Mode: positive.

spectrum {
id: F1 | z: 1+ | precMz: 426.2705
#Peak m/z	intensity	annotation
215.129	1000	C11H19O4+
391.232	259	C19H35O8+ (H2O + NH3 lost)
409.243	165	C19H37O9+ (NH3 lost)
133.085	98	C6H13O3+
177.121	60
259.156	59
216.127	56
426.269	47	C19H40NO9+ (precursor)
304.183	39
392.252	36
}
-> Ion C19H40NO9+, likely [M+NH4]+ of C19H36O9; structure open. Estimated probability 0.94. Retention 3.7 min.
Ranked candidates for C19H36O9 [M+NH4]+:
  O=C(O)CCCCCCCC(=O)OCCOCCOCCOCCOCCO (in silico) 0.19
  other 0.81

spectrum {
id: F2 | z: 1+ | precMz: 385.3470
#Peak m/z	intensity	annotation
385.348	1000	C27H45O+ (precursor)
109.065	201	C7H9O+
97.065	128	C6H9O+
147.117	97	C11H15+
193.195	76	C14H25+
383.282	55
123.118	54	C9H15+
192.145	50
242.195	50
81.069	48	C6H9+
}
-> Composition C27H45O+; not identified further. Estimated probability 1.00. Retention 9.4 min.

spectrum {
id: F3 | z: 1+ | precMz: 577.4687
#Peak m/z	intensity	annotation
339.326	1000	C22H43O2+
340.327	239
559.467	120
577.469	72	C32H65O8+ (precursor)
560.481	71
557.458	69
227.200	60	C14H27O2+
575.470	47
575.382	47
341.336	45
}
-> Ion C32H65O8+, likely [M+H]+ of C32H64O8; structure open. Estimated probability 0.93. Retention 8.6 min.
Ranked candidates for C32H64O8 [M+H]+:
  CCCCCCCCCCCCCCCCCC(=O)OCCCCOCCOCCOCCOCCOCCO 0.19
  CCCCCCCCCCCCCCCCCCCC(=O)OCCOCCOCCOCCOCCOCCO (in silico) 0.13
  CCCCCCCCC=CCCCCCCCCOCCOCCOCCOCCOCCOCCOCCO 0.03
  other 0.65

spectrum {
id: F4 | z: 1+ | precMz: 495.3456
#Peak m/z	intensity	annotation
311.295	1000	C20H39O2+
133.086	251
312.298	235
89.060	194
177.113	146
221.139	30
155.098	24
313.305	22
134.090	22
265.164	21
}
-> Composition C30H48NaO4+; not identified further. This ion alone may not settle the call. Estimated probability 0.96. Retention 7.9 min.

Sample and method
Source: Homo sapiens
Instrument: maXis impact HD
Material: stool (fecal swab)
Method: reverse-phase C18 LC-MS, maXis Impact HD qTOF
Extract: 90% ethanol-water
Title: American Gut Phase 1 - Metabolomics
MassIVE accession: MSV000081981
